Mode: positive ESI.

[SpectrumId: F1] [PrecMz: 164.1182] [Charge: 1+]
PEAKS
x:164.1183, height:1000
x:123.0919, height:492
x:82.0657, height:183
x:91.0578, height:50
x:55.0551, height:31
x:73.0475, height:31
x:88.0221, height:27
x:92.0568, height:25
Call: The ion is C9H14N3+. Observed at 0.1 min.
Peaks:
  m/z 55.0551 C4H7+
  m/z 82.0657 C5H8N+ (loss of C4H6N2)
  m/z 123.0919 C7H11N2+ (loss of C2H3N)
  m/z 164.1183 precursor

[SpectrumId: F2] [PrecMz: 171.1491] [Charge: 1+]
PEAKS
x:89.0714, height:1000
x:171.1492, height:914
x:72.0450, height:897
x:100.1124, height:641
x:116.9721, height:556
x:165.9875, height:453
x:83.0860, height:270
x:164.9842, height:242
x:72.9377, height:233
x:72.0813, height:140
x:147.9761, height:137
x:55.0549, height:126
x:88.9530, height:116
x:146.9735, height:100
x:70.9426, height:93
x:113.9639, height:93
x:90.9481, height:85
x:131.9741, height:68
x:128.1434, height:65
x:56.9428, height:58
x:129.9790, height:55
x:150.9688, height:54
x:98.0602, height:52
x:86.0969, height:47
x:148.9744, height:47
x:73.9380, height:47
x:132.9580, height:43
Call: C9H19N2O+; most likely C9H18N2O as [M+H]+. No structure assigned. Observed at 0.3 min.
Peaks:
  m/z 55.0549 C4H7+
  m/z 72.0450 C3H6NO+ (loss of C6H13N)
  m/z 72.0813 C4H10N+ (loss of C5H9NO)
  m/z 83.0860 C6H11+ (loss of C3H8N2O)
  m/z 86.0969 C5H12N+ (loss of C4H7NO)
  m/z 89.0714 C3H9N2O+ (loss of C6H10)
  m/z 98.0602 C5H8NO+ (loss of C4H11N)
  m/z 100.1124 C6H14N+ (loss of C3H5NO)
  m/z 128.1434 C8H18N+ (loss of HNCO)
  m/z 171.1492 precursor

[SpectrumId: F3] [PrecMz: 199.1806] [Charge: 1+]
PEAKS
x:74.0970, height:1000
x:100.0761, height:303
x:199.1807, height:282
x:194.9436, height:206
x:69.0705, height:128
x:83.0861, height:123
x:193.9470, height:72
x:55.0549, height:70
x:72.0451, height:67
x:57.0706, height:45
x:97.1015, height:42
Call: C11H23N2O+; most likely C11H22N2O as [M+H]+. No structure assigned. Observed at 0.5 min.
Peaks:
  m/z 55.0549 C4H7+
  m/z 57.0706 C4H9+
  m/z 69.0705 C5H9+
  m/z 72.0451 C3H6NO+
  m/z 74.0970 C4H12N+
  m/z 83.0861 C6H11+
  m/z 97.1015 C7H13+
  m/z 100.0761 C5H10NO+ (loss of C6H13N)
  m/z 199.1807 precursor
Ranked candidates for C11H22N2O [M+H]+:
  20% 3-cyclohexyl-1,1-diethylurea, CCN(CC)C(=O)NC1CCCCC1
  80% none of these

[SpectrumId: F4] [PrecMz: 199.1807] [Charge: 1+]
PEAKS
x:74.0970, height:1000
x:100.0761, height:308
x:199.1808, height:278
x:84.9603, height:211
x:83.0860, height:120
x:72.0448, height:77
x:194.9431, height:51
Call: C11H23N2O+; most likely C11H22N2O as [M+H]+. No structure assigned. Observed at 0.8 min.
Peaks:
  m/z 72.0448 C3H6NO+
  m/z 74.0970 C4H12N+
  m/z 83.0860 C6H11+
  m/z 100.0761 C5H10NO+ (loss of C6H13N)
  m/z 199.1808 precursor
Ranked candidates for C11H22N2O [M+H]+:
  20% 3-cyclohexyl-1,1-diethylurea, CCN(CC)C(=O)NC1CCCCC1
  80% none of these

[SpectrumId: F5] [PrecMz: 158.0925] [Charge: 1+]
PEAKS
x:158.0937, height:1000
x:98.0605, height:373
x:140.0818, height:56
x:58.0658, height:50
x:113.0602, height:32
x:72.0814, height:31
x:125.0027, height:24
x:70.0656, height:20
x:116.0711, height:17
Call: The ion is C6H12N3O2+. Observed at 0.9 min.
Peaks:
  m/z 58.0658 C3H8N+
  m/z 70.0656 C4H8N+ (loss of C2H4N2O2)
  m/z 72.0814 C4H10N+ (loss of C2H2N2O2)
  m/z 98.0605 C5H8NO+ (loss of CH4N2O)
  m/z 116.0711 C5H10NO2+ (loss of CH2N2)
  m/z 140.0818 C6H10N3O+ (loss of H2O)
  m/z 158.0937 precursor
Ranked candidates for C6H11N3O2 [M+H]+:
  5% 3-[(5R)-2-amino-4,5-dihydro-1H-imidazol-5-yl]propanoic acid, NC1=NCC(CCC(=O)O)N1
  5% 2-(4,5-dioxopentyl)guanidine, NC(N)=NCCCC(=O)C=O
  90% none of these

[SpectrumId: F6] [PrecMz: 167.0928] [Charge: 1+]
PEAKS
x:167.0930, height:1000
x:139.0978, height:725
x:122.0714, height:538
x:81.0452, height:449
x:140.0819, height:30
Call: The ion is C7H11N4O+. Observed at 0.9 min.
Peaks:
  m/z 81.0452 C4H5N2+ (loss of C3H6N2O)
  m/z 122.0714 C6H8N3+ (loss of CH3NO)
  m/z 139.0978 C6H11N4+ (loss of CO)
  m/z 140.0819 C6H10N3O+ (loss of HCN)
  m/z 167.0930 precursor

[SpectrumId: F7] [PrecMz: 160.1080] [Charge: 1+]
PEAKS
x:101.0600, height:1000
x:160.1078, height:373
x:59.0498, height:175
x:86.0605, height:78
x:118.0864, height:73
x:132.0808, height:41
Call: C6H14N3O2+; most likely C6H13N3O2 as [M+H]+. No structure assigned. Observed at 0.9 min.
Peaks:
  m/z 59.0498 C3H7O+
  m/z 86.0605 C4H8NO+ (loss of C2H6N2O)
  m/z 101.0600 C5H9O2+ (loss of CH5N3)
  m/z 118.0864 C5H12NO2+ (loss of CH2N2)
  m/z 160.1078 precursor
Ranked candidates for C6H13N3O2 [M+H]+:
  49% Guanidinobutyric acid methyl ester, COC(=O)CCCNC(=N)N
  51% none of these

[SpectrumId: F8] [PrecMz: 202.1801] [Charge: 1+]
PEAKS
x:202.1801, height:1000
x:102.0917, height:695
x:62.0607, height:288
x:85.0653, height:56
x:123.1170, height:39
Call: Putatively 4-Hydroxy-1-(2-hydroxyethyl)-2,2,6,6-tetramethylpiperidine (C11H23NO2, [M+H]+): CC1(C)CC(O)CC(C)(C)N1CCO Stereochemistry is not determined. Observed at 0.9 min.
Peaks:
  m/z 62.0607 C2H8NO+
  m/z 85.0653 C5H9O+
  m/z 102.0917 C5H12NO+
  m/z 123.1170 C9H15+ (loss of C2H9NO2)
  m/z 202.1801 precursor

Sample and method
Organism: Nodularia sphaerocarpa PCC 7804
Acquired on: Q Exactive HF
Preparation in this study: Shaking flask cultures centrifuged; supernatant extracted by SPE, cell pellet extracted with 80% methanol; Q Exactive HF non-targeted LC-MS/MS.
Study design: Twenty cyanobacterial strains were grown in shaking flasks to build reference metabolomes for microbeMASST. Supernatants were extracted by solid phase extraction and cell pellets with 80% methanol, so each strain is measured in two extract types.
Extract: solid phase extraction
Setting: shaking flask culture
Material: culture supernatant
Dataset: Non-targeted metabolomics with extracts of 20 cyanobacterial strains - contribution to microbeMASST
Tags: Cyanobacteria, Non-targeted metabolomics
MassIVE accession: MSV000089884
